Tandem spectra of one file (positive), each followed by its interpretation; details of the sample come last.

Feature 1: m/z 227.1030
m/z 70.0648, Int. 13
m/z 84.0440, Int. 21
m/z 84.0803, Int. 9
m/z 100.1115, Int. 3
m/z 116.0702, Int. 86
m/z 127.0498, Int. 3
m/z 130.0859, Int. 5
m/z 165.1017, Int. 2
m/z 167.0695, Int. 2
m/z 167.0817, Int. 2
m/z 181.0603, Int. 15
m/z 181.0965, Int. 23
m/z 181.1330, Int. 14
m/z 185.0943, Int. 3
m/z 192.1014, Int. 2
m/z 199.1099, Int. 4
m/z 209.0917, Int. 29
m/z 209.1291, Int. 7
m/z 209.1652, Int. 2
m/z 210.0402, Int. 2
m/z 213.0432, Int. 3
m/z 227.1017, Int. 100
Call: Tentative: PyroGlu-Pro (C10H14N2O4, [M+H]+), O=C1CCC(C(=O)N2CCCC2C(=O)O)N1, or a close isomer. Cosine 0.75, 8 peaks. tR 94 s.
Peak formulas, by exact mass: 227.1017: C10H15N2O4+ (precursor) | 209.0917: C10H13N2O3+ | 181.0965: C9H13N2O2+ | 116.0702: C5H10NO2+ | 84.0803: C5H10N+ | 84.0440: C4H6NO+ | 70.0648: C4H8N+

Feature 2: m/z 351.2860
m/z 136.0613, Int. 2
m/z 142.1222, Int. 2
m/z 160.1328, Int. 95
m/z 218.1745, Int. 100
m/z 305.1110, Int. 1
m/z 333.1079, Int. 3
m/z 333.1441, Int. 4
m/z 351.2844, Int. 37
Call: Likely formula C17H38N2O5 ([M+H]+, ion C17H39N2O5+). Confidence 0.97. tR 96 s.
Possible structures for C17H38N2O5 [M+H]+ (probability): CC(O)COC(C)CN(CCN(CC(C)O)CC(C)O)CC(C)O 0.57 | other 0.43
Peak formulas, by exact mass: 351.2844: C17H39N2O5+ (precursor) | 218.1745: C11H24NO3+ | 160.1328: C8H18NO2+

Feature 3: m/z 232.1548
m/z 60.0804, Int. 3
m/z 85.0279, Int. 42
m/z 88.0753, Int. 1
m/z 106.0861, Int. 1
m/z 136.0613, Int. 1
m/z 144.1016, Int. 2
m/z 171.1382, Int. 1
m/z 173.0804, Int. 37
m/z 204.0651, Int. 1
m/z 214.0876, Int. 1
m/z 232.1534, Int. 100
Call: [M+H]+ of CAR 4:0, C11H21NO4 (rule-based lipid annotation). The spectrum gives chain length, not branching or attachment site. tR 97 s.
Peak formulas, by exact mass: 232.1534: C11H22NO4+ (precursor) | 173.0804: C8H13O4+ | 144.1016: C7H14NO2+ | 85.0279: C4H5O2+ | 60.0804: C3H10N+

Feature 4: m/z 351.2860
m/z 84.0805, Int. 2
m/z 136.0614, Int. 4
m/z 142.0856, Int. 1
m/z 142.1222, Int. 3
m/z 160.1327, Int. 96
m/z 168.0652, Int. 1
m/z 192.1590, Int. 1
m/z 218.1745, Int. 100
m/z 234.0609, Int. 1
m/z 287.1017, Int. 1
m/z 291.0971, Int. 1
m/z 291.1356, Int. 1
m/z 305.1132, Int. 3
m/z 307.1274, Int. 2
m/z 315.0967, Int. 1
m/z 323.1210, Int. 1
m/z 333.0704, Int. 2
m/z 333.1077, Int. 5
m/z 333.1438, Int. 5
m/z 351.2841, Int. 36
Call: Likely formula C17H38N2O5 ([M+H]+, ion C17H39N2O5+). Confidence 0.96. tR 98 s.
Possible structures for C17H38N2O5 [M+H]+ (probability): CC(O)COC(C)CN(CCN(CC(C)O)CC(C)O)CC(C)O 0.56 | other 0.44
Peak formulas, by exact mass: 351.2841: C17H39N2O5+ (precursor) | 218.1745: C11H24NO3+ | 160.1327: C8H18NO2+

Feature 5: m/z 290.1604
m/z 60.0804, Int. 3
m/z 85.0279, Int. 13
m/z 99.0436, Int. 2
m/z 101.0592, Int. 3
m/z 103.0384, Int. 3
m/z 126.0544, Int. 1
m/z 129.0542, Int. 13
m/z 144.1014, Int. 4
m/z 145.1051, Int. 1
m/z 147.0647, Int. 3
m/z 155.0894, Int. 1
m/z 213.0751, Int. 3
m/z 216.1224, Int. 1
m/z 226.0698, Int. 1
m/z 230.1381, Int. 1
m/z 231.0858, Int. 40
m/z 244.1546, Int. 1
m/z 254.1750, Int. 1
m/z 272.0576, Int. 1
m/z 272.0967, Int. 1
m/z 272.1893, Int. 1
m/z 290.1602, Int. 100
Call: Composition C13H24NO6+; not identified further. Confidence 1.00. tR 99 s.
Peak formulas, by exact mass: 290.1602: C13H24NO6+ (precursor) | 231.0858: C10H15O6+ | 213.0751: C10H13O5+ | 147.0647: C6H11O4+ | 144.1014: C7H14NO2+ | 129.0542: C6H9O3+ | 103.0384: C4H7O3+ | 101.0592: C5H9O2+ | 99.0436: C5H7O2+ | 85.0279: C4H5O2+ | 60.0804: C3H10N+

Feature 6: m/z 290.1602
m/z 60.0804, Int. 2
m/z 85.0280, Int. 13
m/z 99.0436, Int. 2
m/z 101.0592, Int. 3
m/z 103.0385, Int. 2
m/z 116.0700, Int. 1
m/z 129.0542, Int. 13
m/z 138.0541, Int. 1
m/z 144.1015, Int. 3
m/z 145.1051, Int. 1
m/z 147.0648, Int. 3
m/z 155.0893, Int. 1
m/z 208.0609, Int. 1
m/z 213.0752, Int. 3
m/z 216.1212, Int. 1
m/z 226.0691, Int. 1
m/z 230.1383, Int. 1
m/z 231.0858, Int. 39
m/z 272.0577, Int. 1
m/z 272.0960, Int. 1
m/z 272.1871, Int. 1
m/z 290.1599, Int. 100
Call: Composition C13H24NO6+; not identified further. Confidence 1.00. tR 100 s.
Peak formulas, by exact mass: 290.1599: C13H24NO6+ (precursor) | 231.0858: C10H15O6+ | 213.0752: C10H13O5+ | 147.0648: C6H11O4+ | 144.1015: C7H14NO2+ | 129.0542: C6H9O3+ | 103.0385: C4H7O3+ | 101.0592: C5H9O2+ | 99.0436: C5H7O2+ | 85.0280: C4H5O2+ | 60.0804: C3H10N+

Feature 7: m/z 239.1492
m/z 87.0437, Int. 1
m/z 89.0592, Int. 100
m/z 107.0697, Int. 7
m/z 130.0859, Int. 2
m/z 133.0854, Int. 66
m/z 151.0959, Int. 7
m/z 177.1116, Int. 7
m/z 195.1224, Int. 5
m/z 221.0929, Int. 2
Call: Composition C10H23O6+; not identified further. May be an in-source fragment. Confidence 1.00. tR 104 s.
Peak formulas, by exact mass: 195.1224: C8H19O5+ | 177.1116: C8H17O4+ | 151.0959: C6H15O4+ | 133.0854: C6H13O3+ | 107.0697: C4H11O3+ | 89.0592: C4H9O2+

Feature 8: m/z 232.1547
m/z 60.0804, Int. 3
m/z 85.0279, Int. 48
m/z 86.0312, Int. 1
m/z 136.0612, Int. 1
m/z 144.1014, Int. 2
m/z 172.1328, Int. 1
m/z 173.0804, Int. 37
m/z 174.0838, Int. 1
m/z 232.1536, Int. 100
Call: C11H21NO4, seen as [M+H]+: CAR 4:0. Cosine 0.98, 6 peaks. tR 109 s.
Peak formulas, by exact mass: 232.1536: C11H22NO4+ (precursor) | 173.0804: C8H13O4+ | 144.1014: C7H14NO2+ | 85.0279: C4H5O2+ | 60.0804: C3H10N+

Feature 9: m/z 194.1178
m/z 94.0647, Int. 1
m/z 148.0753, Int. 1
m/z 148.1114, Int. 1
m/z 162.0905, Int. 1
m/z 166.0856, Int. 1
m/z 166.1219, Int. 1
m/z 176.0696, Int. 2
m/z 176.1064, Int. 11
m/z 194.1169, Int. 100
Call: Composition C11H16NO2+; not identified further. Confidence 0.99. tR 111 s.
Peak formulas, by exact mass: 194.1169: C11H16NO2+ (precursor) | 176.1064: C11H14NO+ | 166.1219: C10H16NO+ | 166.0856: C9H12NO2+ | 162.0905: C10H12NO+ | 148.1114: C10H14N+ | 148.0753: C9H10NO+ | 94.0647: C6H8N+

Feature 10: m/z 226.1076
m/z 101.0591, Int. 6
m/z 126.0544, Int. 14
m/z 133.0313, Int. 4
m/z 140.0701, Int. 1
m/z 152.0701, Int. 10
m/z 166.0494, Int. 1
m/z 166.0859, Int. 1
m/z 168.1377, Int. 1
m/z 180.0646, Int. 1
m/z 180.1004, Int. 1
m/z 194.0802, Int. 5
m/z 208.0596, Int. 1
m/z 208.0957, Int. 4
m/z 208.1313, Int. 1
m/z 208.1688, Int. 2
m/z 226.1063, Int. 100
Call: Likely formula C11H15NO4 ([M+H]+, ion C11H16NO4+). Confidence 0.94. tR 126 s.
Peak formulas, by exact mass: 226.1063: C11H16NO4+ (precursor) | 208.0957: C11H14NO3+ | 194.0802: C10H12NO3+ | 180.1004: C10H14NO2+ | 180.0646: C9H10NO3+ | 166.0859: C9H12NO2+ | 166.0494: C8H8NO3+ | 152.0701: C8H10NO2+ | 140.0701: C7H10NO2+ | 126.0544: C6H8NO2+ | 101.0591: C5H9O2+

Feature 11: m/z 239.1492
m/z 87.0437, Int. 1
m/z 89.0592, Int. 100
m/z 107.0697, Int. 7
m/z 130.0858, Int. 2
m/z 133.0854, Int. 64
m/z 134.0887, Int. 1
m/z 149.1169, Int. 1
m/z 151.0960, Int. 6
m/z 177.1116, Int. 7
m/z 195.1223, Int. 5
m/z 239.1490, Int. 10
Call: Composition C10H23O6+; not identified further. May be an in-source fragment. Confidence 1.00. tR 132 s.
Peak formulas, by exact mass: 239.1490: C10H23O6+ (precursor) | 195.1223: C8H19O5+ | 177.1116: C8H17O4+ | 151.0960: C6H15O4+ | 133.0854: C6H13O3+ | 107.0697: C4H11O3+ | 89.0592: C4H9O2+

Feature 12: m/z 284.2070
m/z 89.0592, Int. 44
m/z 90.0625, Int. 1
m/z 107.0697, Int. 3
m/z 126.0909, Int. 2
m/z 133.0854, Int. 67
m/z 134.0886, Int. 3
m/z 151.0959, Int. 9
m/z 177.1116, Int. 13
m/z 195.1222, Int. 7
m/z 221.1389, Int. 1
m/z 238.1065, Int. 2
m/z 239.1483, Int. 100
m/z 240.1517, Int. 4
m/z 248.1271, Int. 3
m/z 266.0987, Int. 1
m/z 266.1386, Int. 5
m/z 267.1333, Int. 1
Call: Likely formula C12H26O6 ([M+NH4]+, ion C12H30NO6+). Confidence 0.92. tR 132 s.
Possible structures for C12H26O6 [M+NH4]+ (probability): 3,6,9,12,15-Pentaoxaheptadecan-1-ol, CCOCCOCCOCCOCCOCCO 0.52 | other 0.48
Peak formulas, by exact mass: 239.1483: C10H23O6+ | 195.1222: C8H19O5+ | 151.0959: C6H15O4+ | 133.0854: C6H13O3+ | 89.0592: C4H9O2+

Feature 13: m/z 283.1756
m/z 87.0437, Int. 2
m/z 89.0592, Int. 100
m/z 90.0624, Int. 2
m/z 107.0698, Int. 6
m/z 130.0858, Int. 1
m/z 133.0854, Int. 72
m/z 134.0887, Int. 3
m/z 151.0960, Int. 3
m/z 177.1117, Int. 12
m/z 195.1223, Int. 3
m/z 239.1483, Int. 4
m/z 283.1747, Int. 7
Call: [M+H]+, C12H26O7, OCCOCCOCCOCCOCCOCCO, Hexaethylene glycol [level 2]. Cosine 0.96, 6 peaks. tR 158 s.
Peak formulas, by exact mass: 283.1747: C12H27O7+ (precursor) | 239.1483: C10H23O6+ | 195.1223: C8H19O5+ (piece *OCCOCCOCCOCCO) | 177.1117: C8H17O4+ (piece *CCOCCOCCOCCO) | 151.0960: C6H15O4+ (piece *OCCOCCOCCO) | 133.0854: C6H13O3+ (piece *CCOCCOCCO) | 89.0592: C4H9O2+ (piece *CCOCCO) | 87.0437: C4H7O2+

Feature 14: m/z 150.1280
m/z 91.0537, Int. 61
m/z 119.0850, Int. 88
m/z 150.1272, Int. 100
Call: Composition C10H16N+; not identified further. Likely class: Benzene and substituted derivatives. Confidence 1.00. tR 170 s.
Peak formulas, by exact mass: 150.1272: C10H16N+ (precursor) | 119.0850: C9H11+ | 91.0537: C7H7+

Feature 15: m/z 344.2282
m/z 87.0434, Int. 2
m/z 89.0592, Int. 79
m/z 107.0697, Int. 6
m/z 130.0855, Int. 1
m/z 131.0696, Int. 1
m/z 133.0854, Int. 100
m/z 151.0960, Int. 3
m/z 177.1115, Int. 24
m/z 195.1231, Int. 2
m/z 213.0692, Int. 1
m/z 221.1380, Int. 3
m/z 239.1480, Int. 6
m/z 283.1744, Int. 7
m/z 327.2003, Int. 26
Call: Best structure, with high confidence: heptaethylene glycol, OCCOCCOCCOCCOCCOCCOCCO (C14H30O8, [M+NH4]+). Likely class: Organooxygen compounds. Confidence 0.96. tR 176 s.
Possible structures for C14H30O8 [M+NH4]+ (probability): heptaethylene glycol, OCCOCCOCCOCCOCCOCCOCCO 0.96 | other 0.04
Peak formulas, by exact mass: 327.2003: C14H31O8+ | 283.1744: C12H27O7+ (piece *OCCOCCOCCOCCOCCOCCO) | 239.1480: C10H23O6+ (piece *OCCOCCOCCOCCOCCO) | 177.1115: C8H17O4+ (piece *CCOCCOCCOCCO) | 133.0854: C6H13O3+ (piece *CCOCCOCCO) | 107.0697: C4H11O3+ (piece *OCCOCCO) | 89.0592: C4H9O2+ (piece *CCOCCO)

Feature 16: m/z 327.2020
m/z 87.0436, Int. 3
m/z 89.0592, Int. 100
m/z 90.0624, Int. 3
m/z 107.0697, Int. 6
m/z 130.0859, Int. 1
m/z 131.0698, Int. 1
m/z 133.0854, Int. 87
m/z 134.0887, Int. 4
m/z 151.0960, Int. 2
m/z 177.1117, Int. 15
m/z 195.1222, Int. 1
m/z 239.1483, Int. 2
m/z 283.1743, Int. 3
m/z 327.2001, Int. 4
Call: Composition C14H31O8+; not identified further. Confidence 1.00. tR 177 s.
Peak formulas, by exact mass: 327.2001: C14H31O8+ (precursor) | 177.1117: C8H17O4+ | 133.0854: C6H13O3+ | 107.0697: C4H11O3+ | 89.0592: C4H9O2+

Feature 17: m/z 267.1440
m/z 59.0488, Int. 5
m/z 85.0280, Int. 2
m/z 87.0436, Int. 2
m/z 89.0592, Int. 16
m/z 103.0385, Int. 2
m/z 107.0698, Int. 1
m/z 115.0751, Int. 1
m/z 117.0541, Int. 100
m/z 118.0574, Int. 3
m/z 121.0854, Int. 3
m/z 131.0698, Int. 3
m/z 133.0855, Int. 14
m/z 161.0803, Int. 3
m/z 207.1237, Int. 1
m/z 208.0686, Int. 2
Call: Composition C11H23O7+; not identified further. Likely class: Carboxylic acids and derivatives. Confidence 1.00. tR 181 s.
Peak formulas, by exact mass: 133.0855: C6H13O3+ | 117.0541: C5H9O3+ | 89.0592: C4H9O2+ | 59.0488: C3H7O+

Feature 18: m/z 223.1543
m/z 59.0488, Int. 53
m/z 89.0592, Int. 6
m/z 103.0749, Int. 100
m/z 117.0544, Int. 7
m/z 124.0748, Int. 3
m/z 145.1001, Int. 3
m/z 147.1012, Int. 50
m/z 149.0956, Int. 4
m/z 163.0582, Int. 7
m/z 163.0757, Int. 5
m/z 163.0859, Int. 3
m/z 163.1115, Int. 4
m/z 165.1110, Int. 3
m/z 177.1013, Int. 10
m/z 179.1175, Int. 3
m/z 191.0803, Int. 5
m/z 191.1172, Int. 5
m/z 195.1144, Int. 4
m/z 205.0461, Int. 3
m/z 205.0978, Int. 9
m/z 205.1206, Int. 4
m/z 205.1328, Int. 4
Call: Likely formula C10H22O5 ([M+H]+, ion C10H23O5+). Confidence 0.97. tR 188 s.
Possible structures for C10H22O5 [M+H]+ (probability): Tetraglyme, COCCOCCOCCOCCOC 0.19 | 1-[2-[2-(2-methoxyethoxy)ethoxy]ethoxy]propan-2-ol, COCCOCCOCCOCC(C)O 0.08 | other 0.73
Peak formulas, by exact mass: 147.1012: C7H15O3+ | 117.0544: C5H9O3+ | 103.0749: C5H11O2+ | 89.0592: C4H9O2+ | 59.0488: C3H7O+

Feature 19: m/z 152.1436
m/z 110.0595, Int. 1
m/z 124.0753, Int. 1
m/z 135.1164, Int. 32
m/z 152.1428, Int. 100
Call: Composition C10H18N+; not identified further. Confidence 1.00. tR 188 s.
Peak formulas, by exact mass: 152.1428: C10H18N+ (precursor) | 135.1164: C10H15+

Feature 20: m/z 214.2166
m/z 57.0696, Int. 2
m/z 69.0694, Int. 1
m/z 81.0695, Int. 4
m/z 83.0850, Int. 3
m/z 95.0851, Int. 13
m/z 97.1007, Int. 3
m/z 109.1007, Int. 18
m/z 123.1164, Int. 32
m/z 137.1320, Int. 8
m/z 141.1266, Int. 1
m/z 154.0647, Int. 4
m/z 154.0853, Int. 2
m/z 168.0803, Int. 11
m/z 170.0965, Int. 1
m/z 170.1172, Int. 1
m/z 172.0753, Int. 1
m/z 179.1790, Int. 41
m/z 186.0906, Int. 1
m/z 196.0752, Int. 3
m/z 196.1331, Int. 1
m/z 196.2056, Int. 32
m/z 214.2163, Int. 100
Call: Composition C13H28NO+; not identified further. Confidence 1.00. tR 191 s.
Peak formulas, by exact mass: 214.2163: C13H28NO+ (precursor) | 196.2056: C13H26N+ | 179.1790: C13H23+ | 137.1320: C10H17+ | 109.1007: C8H13+ | 97.1007: C7H13+ | 95.0851: C7H11+ | 83.0850: C6H11+ | 81.0695: C6H9+

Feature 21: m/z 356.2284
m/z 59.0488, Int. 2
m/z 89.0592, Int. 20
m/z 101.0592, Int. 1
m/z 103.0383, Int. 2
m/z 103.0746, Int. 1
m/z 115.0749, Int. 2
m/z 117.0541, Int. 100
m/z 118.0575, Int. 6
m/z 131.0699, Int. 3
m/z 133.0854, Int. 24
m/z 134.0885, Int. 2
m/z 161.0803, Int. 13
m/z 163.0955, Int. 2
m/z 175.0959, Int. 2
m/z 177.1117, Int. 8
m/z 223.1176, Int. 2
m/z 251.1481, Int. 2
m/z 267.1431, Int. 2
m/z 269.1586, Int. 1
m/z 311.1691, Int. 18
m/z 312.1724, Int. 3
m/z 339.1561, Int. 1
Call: Likely formula C15H30O8 ([M+NH4]+, ion C15H34NO8+). Confidence 0.96. tR 202 s.
Possible structures for C15H30O8 [M+NH4]+ (probability): CCOCCOCCOCCOCCOCCOCC(=O)OC 0.30 | CCOC(=O)CCOCCOCCOCCOCCOCCO 0.04 | other 0.66
Peak formulas, by exact mass: 311.1691: C13H27O8+ | 177.1117: C8H17O4+ | 161.0803: C7H13O4+ | 133.0854: C6H13O3+ | 117.0541: C5H9O3+ | 89.0592: C4H9O2+

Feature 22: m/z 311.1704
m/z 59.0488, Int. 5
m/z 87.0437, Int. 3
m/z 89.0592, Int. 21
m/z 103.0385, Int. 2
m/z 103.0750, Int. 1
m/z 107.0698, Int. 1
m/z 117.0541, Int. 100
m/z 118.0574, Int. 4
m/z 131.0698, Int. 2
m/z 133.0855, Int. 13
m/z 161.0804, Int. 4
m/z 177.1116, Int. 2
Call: Composition C13H27O8+; not identified further. Likely class: Carboxylic acids and derivatives. Confidence 1.00. tR 202 s.
Peak formulas, by exact mass: 161.0804: C7H13O4+ | 133.0855: C6H13O3+ | 117.0541: C5H9O3+ | 89.0592: C4H9O2+ | 59.0488: C3H7O+

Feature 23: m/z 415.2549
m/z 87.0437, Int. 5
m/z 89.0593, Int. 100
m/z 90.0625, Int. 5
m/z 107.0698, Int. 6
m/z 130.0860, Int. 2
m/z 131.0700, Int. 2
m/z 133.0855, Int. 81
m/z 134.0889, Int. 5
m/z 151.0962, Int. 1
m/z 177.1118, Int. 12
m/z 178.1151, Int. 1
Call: [M+H]+ of C18H38O10. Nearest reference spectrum Nonaethylene glycol, OCCOCCOCCOCCOCCOCCOCCOCCOCCO; the fit is partial, so an isomer is as likely. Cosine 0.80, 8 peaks. tR 207 s.
Peak formulas, by exact mass: 177.1118: C8H17O4+ | 133.0855: C6H13O3+ | 131.0700: C6H11O3+ | 107.0698: C4H11O3+ | 89.0593: C4H9O2+ | 87.0437: C4H7O2+

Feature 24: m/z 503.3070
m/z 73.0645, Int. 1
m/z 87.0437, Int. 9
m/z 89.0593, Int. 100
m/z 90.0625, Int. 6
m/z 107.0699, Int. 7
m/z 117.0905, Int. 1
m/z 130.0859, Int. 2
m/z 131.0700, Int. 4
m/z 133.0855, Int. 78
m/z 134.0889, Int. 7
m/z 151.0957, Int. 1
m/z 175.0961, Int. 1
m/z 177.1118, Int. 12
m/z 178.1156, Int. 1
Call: C22H46O12, seen as [M+H]+. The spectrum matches undecaethylene glycol, OCCOCCOCCOCCOCCOCCOCCOCCOCCOCCOCCO (MSI level 2). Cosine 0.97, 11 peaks. tR 230 s.
Peak formulas, by exact mass: 177.1118: C8H17O4+ (piece *CCOCCOCCOCCO) | 175.0961: C8H15O4+ | 133.0855: C6H13O3+ (piece *CCOCCOCCO) | 131.0700: C6H11O3+ | 117.0905: C6H13O2+ | 107.0699: C4H11O3+ (piece *OCCOCCO) | 89.0593: C4H9O2+ (piece *CCOCCO) | 87.0437: C4H7O2+

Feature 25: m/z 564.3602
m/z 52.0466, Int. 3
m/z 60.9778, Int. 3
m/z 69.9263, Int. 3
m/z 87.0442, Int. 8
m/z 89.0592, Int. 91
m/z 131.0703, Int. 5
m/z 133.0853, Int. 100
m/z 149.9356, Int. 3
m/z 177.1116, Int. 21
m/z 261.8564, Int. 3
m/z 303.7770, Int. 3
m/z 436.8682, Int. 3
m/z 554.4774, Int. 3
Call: Formula C24H50O13, ion [M+NH4]+. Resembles dodecaethylene glycol (OCCOCCOCCOCCOCCOCCOCCOCCOCCOCCOCCOCCO) but not peak for peak; possibly an isomer. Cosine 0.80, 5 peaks. tR 239 s.
Peak formulas, by exact mass: 177.1116: C8H17O4+ | 133.0853: C6H13O3+ | 131.0703: C6H11O3+ | 89.0592: C4H9O2+ | 87.0442: C4H7O2+

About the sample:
Source given for the study: environmental samples
Mass spectrometer: LTQ Orbitrap Elite
Material: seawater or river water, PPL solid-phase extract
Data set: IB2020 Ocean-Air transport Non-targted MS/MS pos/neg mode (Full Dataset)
